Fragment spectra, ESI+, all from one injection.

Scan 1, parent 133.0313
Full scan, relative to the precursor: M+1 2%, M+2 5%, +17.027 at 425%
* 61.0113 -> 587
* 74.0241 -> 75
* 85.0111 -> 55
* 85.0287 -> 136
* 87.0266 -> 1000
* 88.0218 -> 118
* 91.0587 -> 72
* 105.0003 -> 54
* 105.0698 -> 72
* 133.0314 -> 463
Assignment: Assigned ions: 87.0266 C4H7S+, 61.0113 C2H5S+. Likely formula C5H8O2S ([M+H]+, ion C5H9O2S+). Retention 145 s. CE 30.
Candidates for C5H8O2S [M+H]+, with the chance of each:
- 3-methylsulfanyloxolan-2-one, CSC1CCOC1=O 0.42
- none of these 0.58

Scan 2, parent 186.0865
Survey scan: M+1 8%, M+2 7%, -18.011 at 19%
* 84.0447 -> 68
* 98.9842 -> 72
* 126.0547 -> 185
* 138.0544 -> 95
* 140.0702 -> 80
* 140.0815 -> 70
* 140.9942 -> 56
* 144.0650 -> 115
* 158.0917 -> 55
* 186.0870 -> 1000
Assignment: Fragments: 144.0650 C6H10NO3+, 140.0815 C6H10N3O+, 126.0547 C6H8NO2+. Ion formula C7H12N3O3+; adduct and structure open. Retention 145 s. CE 30.

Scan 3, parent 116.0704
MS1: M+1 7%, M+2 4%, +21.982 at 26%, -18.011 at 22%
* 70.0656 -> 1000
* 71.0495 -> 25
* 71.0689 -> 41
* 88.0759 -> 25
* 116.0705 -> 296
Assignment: C5H9NO2, seen as [M+H]+; assigned to Proline, O=C(O)C1CCCN1. Class: Carboxylic acids and derivatives. Retention 146 s. CE 30.
Candidates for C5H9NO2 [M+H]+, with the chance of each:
- Proline, O=C(O)C1CCCN1 0.91
- none of these 0.09

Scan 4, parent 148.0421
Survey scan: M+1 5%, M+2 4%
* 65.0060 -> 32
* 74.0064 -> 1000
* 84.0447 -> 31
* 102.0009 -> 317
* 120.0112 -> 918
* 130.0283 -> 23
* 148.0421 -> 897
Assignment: Main product ions: 120.0112 C3H6NO2S+, 74.0064 C2H4NS+. Ion formula C5H10NO2S+; adduct and structure open. Retention 147 s. CE 30.

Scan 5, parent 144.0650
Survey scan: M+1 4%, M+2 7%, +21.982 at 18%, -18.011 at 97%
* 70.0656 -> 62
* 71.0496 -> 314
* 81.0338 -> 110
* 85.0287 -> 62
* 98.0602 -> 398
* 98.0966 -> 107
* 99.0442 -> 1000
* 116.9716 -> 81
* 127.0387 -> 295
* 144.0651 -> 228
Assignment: Ion formula C6H10NO3+; adduct and structure open. Retention 147 s. CE 30.

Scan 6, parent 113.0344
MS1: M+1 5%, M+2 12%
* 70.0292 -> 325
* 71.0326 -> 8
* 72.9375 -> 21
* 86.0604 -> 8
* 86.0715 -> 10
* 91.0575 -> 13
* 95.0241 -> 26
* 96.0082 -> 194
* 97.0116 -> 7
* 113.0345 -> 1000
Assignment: Neutral losses: H3N (ammonia) to 96.0082, H2O (water) to 95.0241. Putatively Uracil (C4H4N2O2, [M+H]+): c1c[nH]c(=O)[nH]c1=O. Retention 148 s. CE 30.

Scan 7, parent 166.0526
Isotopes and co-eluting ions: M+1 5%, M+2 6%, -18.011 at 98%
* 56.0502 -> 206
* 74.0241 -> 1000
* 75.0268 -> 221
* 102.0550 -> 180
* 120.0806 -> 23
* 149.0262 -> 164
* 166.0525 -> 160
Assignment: Main product ions: 102.0550 C4H8NO2+, 74.0241 C2H4NO2+, 56.0502 C3H6N+. Putatively Methionine sulfoxide (C5H11NO3S, [M+H]+): CS(=O)CCC(N)C(=O)O No standard was run, so an isomer is possible. Retention 148 s. CE 30.

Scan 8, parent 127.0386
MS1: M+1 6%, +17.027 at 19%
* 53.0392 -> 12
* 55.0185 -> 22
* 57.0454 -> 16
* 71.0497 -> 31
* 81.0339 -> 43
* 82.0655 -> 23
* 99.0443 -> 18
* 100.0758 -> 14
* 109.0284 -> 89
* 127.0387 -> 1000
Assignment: Peaks explained: 109.0284 C6H5O2+, 81.0339 C5H5O+, 71.0497 C4H7O+, 55.0185 C3H3O+. Ion formula C6H7O3+; adduct and structure open. Retention 149 s. CE 30.

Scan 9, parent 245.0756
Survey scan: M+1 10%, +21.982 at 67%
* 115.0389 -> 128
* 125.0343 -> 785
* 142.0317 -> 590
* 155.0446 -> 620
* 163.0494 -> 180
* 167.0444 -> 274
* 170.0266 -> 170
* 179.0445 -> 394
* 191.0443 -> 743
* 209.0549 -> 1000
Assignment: Tentative: Pseudouridine (C9H12N2O6, [M+H]+), O=c1[nH]cc(C2OC(CO)C(O)C2O)c(=O)[nH]1, or a close isomer. Retention 149 s. CE 30.

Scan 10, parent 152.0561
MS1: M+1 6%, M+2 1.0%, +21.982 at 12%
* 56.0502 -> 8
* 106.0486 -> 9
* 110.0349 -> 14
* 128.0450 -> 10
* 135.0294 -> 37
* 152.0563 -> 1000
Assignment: Peaks explained: 135.0294 C5H3N4O+, 110.0349 C4H4N3O+, 56.0502 C3H6N+. Ion formula C5H6N5O+; adduct and structure open. Retention 149 s. CE 30.

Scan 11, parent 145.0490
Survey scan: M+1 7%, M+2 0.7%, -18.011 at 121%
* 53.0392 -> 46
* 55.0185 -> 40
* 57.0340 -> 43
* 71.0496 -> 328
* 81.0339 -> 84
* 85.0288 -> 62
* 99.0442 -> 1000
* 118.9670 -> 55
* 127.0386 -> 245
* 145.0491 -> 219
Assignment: Fragment formulas: 99.0442 C5H7O2+, 71.0496 C4H7O+. Ion formula C6H9O4+; adduct and structure open. Possibly formed in the source. Retention 149 s. CE 30.

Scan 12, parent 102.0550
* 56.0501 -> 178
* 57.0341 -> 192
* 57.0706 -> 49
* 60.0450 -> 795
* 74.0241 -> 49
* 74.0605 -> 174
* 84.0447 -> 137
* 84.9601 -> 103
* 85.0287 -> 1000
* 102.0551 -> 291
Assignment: Peaks explained: 85.0287 C4H5O2+, 84.0447 C4H6NO+, 74.0605 C3H8NO+, 60.0450 C2H6NO+, 57.0341 C3H5O+, 56.0501 C3H6N+. Ion formula C4H8NO2+; adduct and structure open. Retention 150 s. CE 30.

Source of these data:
Organism or sample type: Homo sapiens
Treatment: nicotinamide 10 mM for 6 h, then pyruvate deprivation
Material: colorectal cancer cells
Method: positive mode, HSS T3 reversed phase
Time: 72 h pyruvate deprivation
Strain: RKO
Sample: chromatography: Reversed phase; ACQUITY UPLC HSS T3 (100 x 2.1mm,1.8um)
Project: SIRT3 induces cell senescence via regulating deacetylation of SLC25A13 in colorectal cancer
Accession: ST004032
